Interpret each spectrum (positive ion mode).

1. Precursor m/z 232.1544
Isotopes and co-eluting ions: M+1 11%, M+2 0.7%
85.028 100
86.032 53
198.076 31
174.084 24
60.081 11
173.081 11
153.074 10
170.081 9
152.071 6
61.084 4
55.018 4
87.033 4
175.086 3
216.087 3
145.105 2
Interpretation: CAR 4:0, C11H21NO4, [M+H]+; acylcarnitine by its class-specific fragments. RT = 227 s Energy setting: 35.
Annotated peaks: 173.081 = C8H13O4+ loss of C3H9N; 170.081 = C8H12NO3+ loss of C3H10O; 152.071 = C8H10NO2+ loss of C3H12O2; 85.028 = C4H5O2+ loss of C7H17NO2; 60.081 = C3H10N+ loss of C8H12O4; 55.018 = C3H3O+ loss of C8H19NO3

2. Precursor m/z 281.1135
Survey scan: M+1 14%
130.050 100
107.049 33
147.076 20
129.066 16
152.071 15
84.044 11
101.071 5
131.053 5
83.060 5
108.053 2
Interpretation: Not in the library, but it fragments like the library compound (NC(=O)CCC(NC(=O)CCc1ccccc1)C(=O)O) offset by +1.9793 = +O -CH2. Ion C13H17N2O5+, neutral C13H16N2O5. RT = 228 s Energy setting: 35.
Annotated peaks: 152.071 = C8H10NO2+ loss of C5H7NO3; 147.076 = C5H11N2O3+ loss of C8H6O2; 130.050 = C5H8NO3+ loss of C8H9NO2; 129.066 = C5H9N2O2+ loss of C8H8O3; 107.049 = C7H7O+ loss of C6H10N2O4; 101.071 = C4H9N2O+ loss of C9H8O4; 84.044 = C4H6NO+ loss of C9H11NO4; 83.060 = C4H7N2+ loss of C9H10O5

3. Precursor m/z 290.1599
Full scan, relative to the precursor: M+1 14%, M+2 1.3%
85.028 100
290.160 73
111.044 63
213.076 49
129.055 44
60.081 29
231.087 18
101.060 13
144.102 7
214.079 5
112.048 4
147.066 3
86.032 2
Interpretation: Lipid CAR 6:1;O2 (C13H23NO6, [M+H]+), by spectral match. Compound class: acylcarnitine. RT = 228 s Energy setting: 35.
Annotated peaks: 290.160 = C13H24NO6+ (precursor); 231.087 = C10H15O6+ loss of C3H9N; 213.076 = C10H13O5+ loss of C3H11NO; 144.102 = C7H14NO2+ loss of C6H10O4; 129.055 = C6H9O3+ loss of C7H15NO3; 111.044 = C6H7O2+ loss of C7H17NO4; 101.060 = C5H9O2+ loss of C8H15NO4; 85.028 = C4H5O2+; 60.081 = C3H10N+

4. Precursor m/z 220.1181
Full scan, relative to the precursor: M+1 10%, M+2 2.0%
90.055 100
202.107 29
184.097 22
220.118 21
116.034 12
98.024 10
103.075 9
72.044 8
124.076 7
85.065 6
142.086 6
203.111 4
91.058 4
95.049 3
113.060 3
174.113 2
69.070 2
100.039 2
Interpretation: Putatively pantothenic acid (C9H17NO5, [M+H]+): CC(C)(CO)C(O)C(=O)NCCC(=O)O. (Organic oxygen compounds > Organooxygen compounds). RT = 228 s Energy setting: 35.
Annotated peaks: 220.118 = C9H18NO5+ (precursor); 202.107 = C9H16NO4+ loss of H2O; 184.097 = C9H14NO3+ loss of 2 H2O; 174.113 = C8H16NO3+ loss of CH2O2; 142.086 = C7H12NO2+ loss of C2H6O3; 124.076 = C7H10NO+ loss of C2H8O4; 116.034 = C4H6NO3+ loss of C5H12O2; 113.060 = C6H9O2+ loss of C3H9NO3; 103.075 = C5H11O2+ loss of C4H7NO3; 100.039 = C4H6NO2+ loss of C5H12O3; 98.024 = C4H4NO2+ loss of C5H14O3; 95.049 = C6H7O+ loss of C3H11NO4; 90.055 = C3H8NO2+ loss of C6H10O3; 85.065 = C5H9O+ loss of C4H9NO4; 72.044 = C3H6NO+ loss of C6H12O4; 69.070 = C5H9+ loss of C4H9NO5

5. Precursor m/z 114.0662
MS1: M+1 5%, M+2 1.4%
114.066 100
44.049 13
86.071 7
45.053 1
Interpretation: Likely formula C4H7N3O ([M+H]+, ion C4H8N3O+). Estimated probability 0.91. RT = 228 s Energy setting: 35.
Ranked candidates for C4H7N3O [M+H]+: 36% Creatinine, CN1CC(=O)NC1=N; 64% not listed
Annotated peaks: 114.066 = C4H8N3O+ (precursor); 86.071 = C3H8N3+ loss of CO; 44.049 = C2H6N+ loss of C2H2N2O

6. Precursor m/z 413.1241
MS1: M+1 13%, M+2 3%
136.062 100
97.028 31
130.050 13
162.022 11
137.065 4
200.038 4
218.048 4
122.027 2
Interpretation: Likely formula C15H20N6O6S ([M+H]+, ion C15H21N6O6S+). Class: 5'-deoxyribonucleosides. Estimated probability 0.99. RT = 228 s Energy setting: 35.
Ranked candidates for C15H20N6O6S [M+H]+: 22% CC(=O)NC(CSCC1OC(n2cnc3c(N)ncnc32)C(O)C1O)C(=O)O (in silico); 78% not listed
Annotated peaks: 200.038 = C8H10NO3S+; 162.022 = C5H8NO3S+; 136.062 = C5H6N5+; 130.050 = C5H8NO3+; 97.028 = C5H5O2+

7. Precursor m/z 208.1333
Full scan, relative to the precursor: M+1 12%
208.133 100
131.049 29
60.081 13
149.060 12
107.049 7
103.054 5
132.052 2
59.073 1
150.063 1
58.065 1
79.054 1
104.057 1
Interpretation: Phenylalanine betaine, C12H17NO2, [M+H]+, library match (level 2). SMILES C[N+](C)(C)C(Cc1ccccc1)C(=O)[O-]. Class: Carboxylic acids and derivatives. RT = 228 s Energy setting: 35.
Annotated peaks: 208.133 = C12H18NO2+ (precursor); 149.060 = C9H9O2+ loss of C3H9N; 131.049 = C9H7O+ loss of C3H11NO; 107.049 = C7H7O+ loss of C5H11NO; 60.081 = C3H10N+ protonated trimethylamine

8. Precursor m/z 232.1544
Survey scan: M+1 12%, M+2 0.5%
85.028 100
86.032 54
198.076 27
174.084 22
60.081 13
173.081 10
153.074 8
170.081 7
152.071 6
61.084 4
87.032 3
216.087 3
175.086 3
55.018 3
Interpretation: acylcarnitine; CAR 4:0; C11H21NO4; [M+H]+. The spectrum gives chain length, not branching or attachment site. RT = 228 s Energy setting: 35.
Annotated peaks: 173.081 = C8H13O4+ loss of C3H9N; 170.081 = C8H12NO3+ loss of C3H10O; 152.071 = C8H10NO2+ loss of C3H12O2; 85.028 = C4H5O2+ loss of C7H17NO2; 60.081 = C3H10N+ loss of C8H12O4

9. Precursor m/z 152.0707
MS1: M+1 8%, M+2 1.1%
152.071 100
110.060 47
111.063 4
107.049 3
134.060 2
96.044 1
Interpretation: Ion formula C8H10NO2+; adduct and structure open. Estimated probability 1.00. RT = 229 s Energy setting: 35.
Annotated peaks: 152.071 = C8H10NO2+ (precursor); 110.060 = C6H8NO+ loss of C2H2O; 107.049 = C7H7O+ loss of CH3NO

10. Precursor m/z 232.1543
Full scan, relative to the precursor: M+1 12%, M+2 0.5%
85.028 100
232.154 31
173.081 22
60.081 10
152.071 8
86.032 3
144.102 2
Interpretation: C11H21NO4, seen as [M+H]+: CAR 4:0. Branching and the place of the chain on the backbone are not determined. Belongs to acylcarnitine. RT = 229 s Energy setting: 35.
Annotated peaks: 232.154 = C11H22NO4+ (precursor); 173.081 = C8H13O4+ loss of C3H9N; 144.102 = C7H14NO2+ loss of C4H8O2; 85.028 = C4H5O2+ loss of C7H17NO2; 60.081 = C3H10N+ loss of C8H12O4

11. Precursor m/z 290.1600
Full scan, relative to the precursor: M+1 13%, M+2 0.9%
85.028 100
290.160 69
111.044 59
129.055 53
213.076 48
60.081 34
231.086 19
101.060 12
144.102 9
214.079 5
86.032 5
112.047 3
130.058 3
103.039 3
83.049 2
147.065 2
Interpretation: [M+H]+ of CAR 6:1;O2, C13H23NO6; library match, given at the level the spectrum supports. (acylcarnitine). RT = 229 s Energy setting: 35.
Annotated peaks: 290.160 = C13H24NO6+ (precursor); 231.086 = C10H15O6+ loss of C3H9N; 213.076 = C10H13O5+ loss of C3H11NO; 144.102 = C7H14NO2+ loss of C6H10O4; 129.055 = C6H9O3+ loss of C7H15NO3; 111.044 = C6H7O2+ loss of C7H17NO4; 103.039 = C4H7O3+ loss of C9H17NO3; 101.060 = C5H9O2+ loss of C8H15NO4; 85.028 = C4H5O2+; 83.049 = C5H7O+; 60.081 = C3H10N+

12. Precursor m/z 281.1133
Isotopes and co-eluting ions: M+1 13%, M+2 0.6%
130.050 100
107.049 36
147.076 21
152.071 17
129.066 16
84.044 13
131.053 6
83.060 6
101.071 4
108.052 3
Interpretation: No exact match. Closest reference: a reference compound, NC(=O)CCC(NC(=O)CCc1ccccc1)C(=O)O ([M+H]+ 279.1339), shifted by +1.9793 (+O -CH2). Ion C13H17N2O5+, neutral C13H16N2O5. RT = 229 s Energy setting: 35.
Annotated peaks: 152.071 = C8H10NO2+ loss of C5H7NO3; 147.076 = C5H11N2O3+ loss of C8H6O2; 130.050 = C5H8NO3+ loss of C8H9NO2; 129.066 = C5H9N2O2+ loss of C8H8O3; 107.049 = C7H7O+ loss of C6H10N2O4; 101.071 = C4H9N2O+ loss of C9H8O4; 84.044 = C4H6NO+ loss of C9H11NO4; 83.060 = C4H7N2+ loss of C9H10O5

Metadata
Instrument: Thermo Orbitrap Exploris 480
Run type: pooled QC
This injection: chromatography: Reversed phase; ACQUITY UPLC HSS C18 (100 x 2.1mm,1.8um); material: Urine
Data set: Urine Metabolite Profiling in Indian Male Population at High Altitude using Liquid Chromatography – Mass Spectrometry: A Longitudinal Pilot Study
